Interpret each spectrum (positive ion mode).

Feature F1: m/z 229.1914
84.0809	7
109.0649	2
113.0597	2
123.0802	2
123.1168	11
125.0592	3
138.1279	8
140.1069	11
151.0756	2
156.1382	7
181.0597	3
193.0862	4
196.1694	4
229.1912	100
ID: Likely formula C12H24N2O2 ([M+H]+, ion C12H25N2O2+). Class: Piperidines. Retention time: 1.4 min.
Fragment ions: 229.1912 = precursor | 156.1382 = C9H18NO+ (C3H7NO lost) | 140.1069 = C8H14NO+ (C4H11NO lost) | 138.1279 = C9H16N+ (C3H9NO2 lost) | 125.0592 = C7H9O2+ | 123.1168 = C9H15+ | 113.0597 = C6H9O2+ | 109.0649 = C7H9O+ | 84.0809 = C5H10N+
Structure candidates for C12H24N2O2 [M+H]+, most likely first: N-(1-hydroxy-2,2,6,6-tetramethylpiperidin-4-yl)propanamide, CCC(=O)NC1CC(C)(C)N(O)C(C)(C)C1 (0.35) | CC(=O)N(C)C1CC(C)(C)N(O)C(C)(C)C1 (0.05) | other (0.60)

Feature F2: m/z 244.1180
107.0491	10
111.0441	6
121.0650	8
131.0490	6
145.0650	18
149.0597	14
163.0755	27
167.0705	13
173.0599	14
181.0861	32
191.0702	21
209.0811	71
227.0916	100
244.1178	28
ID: Likely formula C11H14O5 ([M+NH4]+, ion C11H18NO5+). Retention time: 1.6 min.
Fragment ions: 244.1178 = precursor | 227.0916 = C11H15O5+ (NH3 lost) | 209.0811 = C11H13O4+ (H2O + NH3 lost) | 191.0702 = C11H11O3+ (2 H2O + NH3 lost) | 181.0861 = C10H13O3+ (CH5NO2 lost) | 173.0599 = C11H9O2+ (H9NO3 lost) | 167.0705 = C9H11O3+ (C2H7NO2 lost) | 163.0755 = C10H11O2+ (CH7NO3 lost) | 149.0597 = C9H9O2+ (C2H9NO3 lost) | 145.0650 = C10H9O+ (CH9NO4 lost) | 131.0490 = C9H7O+ | 121.0650 = C8H9O+ | 111.0441 = C6H7O2+ | 107.0491 = C7H7O+

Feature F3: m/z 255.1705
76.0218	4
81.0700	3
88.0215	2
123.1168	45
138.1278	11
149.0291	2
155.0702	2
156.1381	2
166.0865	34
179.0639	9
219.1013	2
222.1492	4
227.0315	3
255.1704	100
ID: Likely formula C13H22N2O3 ([M+H]+, ion C13H23N2O3+). Retention time: 1.4 min.
Fragment ions: 255.1704 = precursor | 166.0865 = C9H12NO2+ (C4H11NO lost) | 156.1381 = C9H18NO+ (C4H5NO2 lost) | 138.1278 = C9H16N+ | 123.1168 = C9H15+ | 81.0700 = C6H9+
Structure candidates for C13H22N2O3 [M+H]+, most likely first: CC1(C)CC(N2C(=O)CCC2=O)CC(C)(C)N1O (0.50) | CC1(C)CC(NC(=O)C=CC=O)CC(C)(C)N1O (0.04) | other (0.46)

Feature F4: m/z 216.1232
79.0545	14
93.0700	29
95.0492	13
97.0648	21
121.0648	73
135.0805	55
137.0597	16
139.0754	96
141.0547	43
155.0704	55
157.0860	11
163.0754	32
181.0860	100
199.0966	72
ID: Likely formula C10H14O4 ([M+NH4]+, ion C10H18NO4+). Retention time: 1.6 min.
Fragment ions: 199.0966 = C10H15O4+ (NH3 lost) | 181.0860 = C10H13O3+ (H2O + NH3 lost) | 163.0754 = C10H11O2+ (2 H2O + NH3 lost) | 157.0860 = C8H13O3+ (C2H5NO lost) | 155.0704 = C8H11O3+ (C2H7NO lost) | 141.0547 = C7H9O3+ (C3H9NO lost) | 139.0754 = C8H11O2+ (C2H7NO2 lost) | 137.0597 = C8H9O2+ (C2H9NO2 lost) | 135.0805 = C9H11O+ (CH7NO3 lost) | 121.0648 = C8H9O+ (C2H9NO3 lost) | 97.0648 = C6H9O+ | 95.0492 = C6H7O+ | 93.0700 = C7H9+ | 79.0545 = C6H7+

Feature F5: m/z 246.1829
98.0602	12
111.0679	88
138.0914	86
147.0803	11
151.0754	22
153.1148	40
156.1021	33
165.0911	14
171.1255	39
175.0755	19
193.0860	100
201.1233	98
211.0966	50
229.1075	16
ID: No confident match or formula. Retention time: 1.3 min.

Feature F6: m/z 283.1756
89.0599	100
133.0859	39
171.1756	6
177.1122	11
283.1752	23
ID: [M+H]+ of C12H26O7: Hexaethylene glycol, OCCOCCOCCOCCOCCOCCO. Retention time: 1.6 min.
Fragment ions: 283.1752 = precursor | 177.1122 = C8H17O4+ | 171.1756 = C11H23O+ | 133.0859 = C6H13O3+ | 89.0599 = C4H9O2+
Structure candidates for C12H26O7 [M+H]+, most likely first: Hexaethylene glycol, OCCOCCOCCOCCOCCOCCO (0.94) | other (0.06)

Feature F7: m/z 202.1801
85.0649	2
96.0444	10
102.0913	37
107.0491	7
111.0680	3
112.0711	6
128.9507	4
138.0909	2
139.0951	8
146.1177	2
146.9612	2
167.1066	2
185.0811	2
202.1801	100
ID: Ion formula C11H24NO2+; adduct and structure open. Retention time: 1.4 min.
Fragment ions: 202.1801 = precursor | 146.1177 = C7H16NO2+ (C4H8 lost) | 102.0913 = C5H12NO+ | 85.0649 = C5H9O+
Structure candidates for C11H23NO2 [M+H]+, most likely first: 4-Hydroxy-1-(2-hydroxyethyl)-2,2,6,6-tetramethylpiperidine, CC1(C)CC(O)CC(C)(C)N1CCO (0.10) | other (0.90)

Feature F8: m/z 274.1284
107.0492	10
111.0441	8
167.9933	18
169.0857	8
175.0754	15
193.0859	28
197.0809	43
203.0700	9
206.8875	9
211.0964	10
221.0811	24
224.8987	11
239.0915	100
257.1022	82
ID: Likely formula C12H16O6 ([M+NH4]+, ion C12H20NO6+). Retention time: 1.4 min.
Fragment ions: 257.1022 = C12H17O6+ (NH3 lost) | 239.0915 = C12H15O5+ (H2O + NH3 lost) | 221.0811 = C12H13O4+ (2 H2O + NH3 lost) | 211.0964 = C11H15O4+ (CH5NO2 lost) | 203.0700 = C12H11O3+ (H9NO3 lost) | 197.0809 = C10H13O4+ (C2H7NO2 lost) | 193.0859 = C11H13O3+ (CH7NO3 lost) | 175.0754 = C11H11O2+ (CH9NO4 lost) | 169.0857 = C9H13O3+ | 111.0441 = C6H7O2+ | 107.0492 = C7H7O+

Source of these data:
Source: Marinobacter
Instrument: Q Exactive
Preparation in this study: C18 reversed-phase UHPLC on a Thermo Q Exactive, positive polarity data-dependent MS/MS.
Treatment: iron 3 mM
Project: Bacterial inhibitory zone exp 20190118
Tags: bacteria
